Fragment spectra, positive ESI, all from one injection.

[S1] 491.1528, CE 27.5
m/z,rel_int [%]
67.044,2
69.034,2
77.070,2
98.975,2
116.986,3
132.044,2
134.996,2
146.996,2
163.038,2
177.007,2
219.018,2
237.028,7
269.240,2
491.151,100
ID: Unknown.

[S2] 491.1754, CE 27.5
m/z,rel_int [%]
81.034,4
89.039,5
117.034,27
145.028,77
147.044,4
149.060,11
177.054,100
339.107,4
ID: Ion formula C21H31O13+; adduct and structure open. Class: Fatty Acyls.
Fragment ions: 81.034: C5H5O+; 89.039: C7H5+; 117.034: C8H5O+; 145.028: C9H5O2+; 149.060: C9H9O2+; 177.054: C10H9O3+; 339.107: C16H19O8+

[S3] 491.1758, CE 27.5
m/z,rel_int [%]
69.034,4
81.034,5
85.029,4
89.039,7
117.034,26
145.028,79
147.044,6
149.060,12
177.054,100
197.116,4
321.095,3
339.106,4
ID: Likely formula C21H30O13 ([M+H]+, ion C21H31O13+). Class: Fatty Acyls.
Fragment ions: 81.034: C5H5O+; 85.029: C4H5O2+; 89.039: C7H5+; 117.034: C8H5O+; 145.028: C9H5O2+; 147.044: C9H7O2+; 149.060: C9H9O2+; 177.054: C10H9O3+
Chance of each structure for C21H30O13 [M+H]+: COc1cc(C=CC(=O)OCC2OC(OCC(O)C(O)C(O)CO)C(O)C(O)C2O)ccc1O (in silico) 0.20; something else 0.80

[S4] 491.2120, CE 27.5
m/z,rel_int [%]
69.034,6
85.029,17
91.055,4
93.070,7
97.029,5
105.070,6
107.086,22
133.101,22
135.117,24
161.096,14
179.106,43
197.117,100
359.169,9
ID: Likely formula C22H34O12 ([M+H]+, ion C22H35O12+).
Fragment ions: 69.034: C4H5O+; 85.029: C4H5O2+; 93.070: C7H9+; 97.029: C5H5O2+; 105.070: C8H9+; 107.086: C8H11+; 133.101: C10H13+; 135.117: C10H15+; 161.096: C11H13O+; 179.106: C11H15O2+; 197.117: C11H17O3+; 359.169: C17H27O8+

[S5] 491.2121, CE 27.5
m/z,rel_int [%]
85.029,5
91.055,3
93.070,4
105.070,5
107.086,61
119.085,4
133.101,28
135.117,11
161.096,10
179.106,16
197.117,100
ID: Ion formula C22H35O12+; adduct and structure open.
Fragment ions: 85.029: C4H5O2+; 105.070: C8H9+; 107.086: C8H11+; 133.101: C10H13+; 135.117: C10H15+; 161.096: C11H13O+; 179.106: C11H15O2+; 197.117: C11H17O3+

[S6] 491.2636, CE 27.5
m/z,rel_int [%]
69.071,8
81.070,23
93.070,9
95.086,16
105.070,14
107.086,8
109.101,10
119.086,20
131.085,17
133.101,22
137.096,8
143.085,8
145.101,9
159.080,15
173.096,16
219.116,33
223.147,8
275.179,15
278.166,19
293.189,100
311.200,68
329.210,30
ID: Ion formula C27H39O8+; adduct and structure open.
Fragment ions: 69.071: C5H9+; 81.070: C6H9+; 93.070: C7H9+; 95.086: C7H11+; 105.070: C8H9+; 107.086: C8H11+; 109.101: C8H13+; 119.086: C9H11+; 131.085: C10H11+; 133.101: C10H13+; 137.096: C9H13O+; 143.085: C11H11+; 145.101: C11H13+; 159.080: C11H11O+; 173.096: C12H13O+; 219.116: C17H15+; 278.166: C20H22O+•; 293.189: C21H25O+; 311.200: C21H27O2+; 329.210: C21H29O3+

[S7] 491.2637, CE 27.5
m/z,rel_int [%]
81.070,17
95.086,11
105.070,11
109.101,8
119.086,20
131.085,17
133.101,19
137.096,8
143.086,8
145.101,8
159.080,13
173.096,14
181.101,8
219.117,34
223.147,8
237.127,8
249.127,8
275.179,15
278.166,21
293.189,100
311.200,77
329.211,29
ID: Ion formula C27H39O8+; adduct and structure open.
Fragment ions: 81.070: C6H9+; 95.086: C7H11+; 105.070: C8H9+; 109.101: C8H13+; 119.086: C9H11+; 131.085: C10H11+; 133.101: C10H13+; 137.096: C9H13O+; 143.086: C11H11+; 145.101: C11H13+; 159.080: C11H11O+; 173.096: C12H13O+; 181.101: C14H13+; 219.117: C17H15+; 223.147: C17H19+; 237.127: C17H17O+; 249.127: C18H17O+; 278.166: C20H22O+•; 293.189: C21H25O+; 311.200: C21H27O2+; 329.211: C21H29O3+

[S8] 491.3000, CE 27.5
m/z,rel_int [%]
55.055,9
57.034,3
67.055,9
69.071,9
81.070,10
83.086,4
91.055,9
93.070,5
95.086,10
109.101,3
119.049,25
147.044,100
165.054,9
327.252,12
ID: Ion formula C28H43O7+; adduct and structure open.
Fragment ions: 55.055: C4H7+; 67.055: C5H7+; 69.071: C5H9+; 81.070: C6H9+; 91.055: C7H7+; 93.070: C7H9+; 95.086: C7H11+; 119.049: C8H7O+; 147.044: C9H7O2+; 165.054: C9H9O3+; 327.252: C19H35O4+

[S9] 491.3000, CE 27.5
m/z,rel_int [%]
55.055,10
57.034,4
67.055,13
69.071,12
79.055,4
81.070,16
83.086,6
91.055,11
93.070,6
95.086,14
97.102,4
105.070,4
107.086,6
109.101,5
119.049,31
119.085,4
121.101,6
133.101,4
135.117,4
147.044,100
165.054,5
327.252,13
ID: Ion formula C28H43O7+; adduct and structure open.
Fragment ions: 55.055: C4H7+; 57.034: C3H5O+; 67.055: C5H7+; 69.071: C5H9+; 79.055: C6H7+; 81.070: C6H9+; 83.086: C6H11+; 91.055: C7H7+; 93.070: C7H9+; 95.086: C7H11+; 105.070: C8H9+; 107.086: C8H11+; 109.101: C8H13+; 119.049: C8H7O+; 119.085: C9H11+; 121.101: C9H13+; 133.101: C10H13+; 135.117: C10H15+; 147.044: C9H7O2+; 165.054: C9H9O3+; 327.252: C19H35O4+

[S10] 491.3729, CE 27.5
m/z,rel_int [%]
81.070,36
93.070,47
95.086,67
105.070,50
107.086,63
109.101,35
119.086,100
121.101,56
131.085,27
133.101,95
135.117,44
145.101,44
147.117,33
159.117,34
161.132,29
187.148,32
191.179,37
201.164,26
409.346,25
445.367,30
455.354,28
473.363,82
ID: Ion formula C30H51O5+; adduct and structure open.
Fragment ions: 81.070: C6H9+; 93.070: C7H9+; 95.086: C7H11+; 105.070: C8H9+; 107.086: C8H11+; 109.101: C8H13+; 119.086: C9H11+; 121.101: C9H13+; 131.085: C10H11+; 133.101: C10H13+; 135.117: C10H15+; 145.101: C11H13+; 147.117: C11H15+; 159.117: C12H15+; 161.132: C12H17+; 187.148: C14H19+; 191.179: C14H23+; 201.164: C15H21+; 409.346: C29H45O+; 445.367: C29H49O3+; 473.363: C30H49O4+

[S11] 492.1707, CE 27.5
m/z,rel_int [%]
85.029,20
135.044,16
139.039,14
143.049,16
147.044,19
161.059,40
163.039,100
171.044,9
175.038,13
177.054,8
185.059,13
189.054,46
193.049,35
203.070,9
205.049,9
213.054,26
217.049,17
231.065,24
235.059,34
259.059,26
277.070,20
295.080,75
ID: Likely formula C20H26O13 ([M+NH4]+, ion C20H30NO13+).
Fragment ions: 85.029: C4H5O2+; 135.044: C8H7O2+; 139.039: C7H7O3+; 143.049: C10H7O+; 147.044: C9H7O2+; 161.059: C10H9O2+; 163.039: C9H7O3+; 171.044: C11H7O2+; 175.038: C10H7O3+; 177.054: C10H9O3+; 185.059: C12H9O2+; 189.054: C11H9O3+; 193.049: C10H9O4+; 203.070: C12H11O3+; 205.049: C11H9O4+; 213.054: C13H9O3+; 217.049: C12H9O4+; 231.065: C13H11O4+; 235.059: C12H11O5+; 259.059: C14H11O5+

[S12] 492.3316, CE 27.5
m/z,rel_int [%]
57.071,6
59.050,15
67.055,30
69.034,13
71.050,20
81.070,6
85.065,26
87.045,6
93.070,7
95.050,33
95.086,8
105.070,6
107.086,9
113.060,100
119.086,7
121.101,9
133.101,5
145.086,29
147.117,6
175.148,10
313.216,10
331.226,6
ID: Likely formula C28H42O6 ([M+NH4]+, ion C28H46NO6+). Class: Steroids and steroid derivatives.
Fragment ions: 57.071: C4H9+; 59.050: C3H7O+; 67.055: C5H7+; 69.034: C4H5O+; 71.050: C4H7O+; 81.070: C6H9+; 85.065: C5H9O+; 87.045: C4H7O2+; 93.070: C7H9+; 95.050: C6H7O+; 95.086: C7H11+; 105.070: C8H9+; 107.086: C8H11+; 113.060: C6H9O2+; 119.086: C9H11+; 121.101: C9H13+; 133.101: C10H13+; 145.086: C7H13O3+; 147.117: C11H15+; 175.148: C13H19+; 313.216: C21H29O2+; 331.226: C21H31O3+
Chance of each structure for C28H42O6 [M+NH4]+: COC1CC(OC2CCC3(C)C(=CCC4C3C(=O)C3OC(C)C5CCC4C35C)C2)OC(C)C1O (in silico) 0.19; something else 0.81

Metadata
Study organism: Crataegus pinnatifida
MS platform: Q Exactive
Data set: Reference metabolome of Crataegus pinnatifida, several tissues, redundant spectra removed
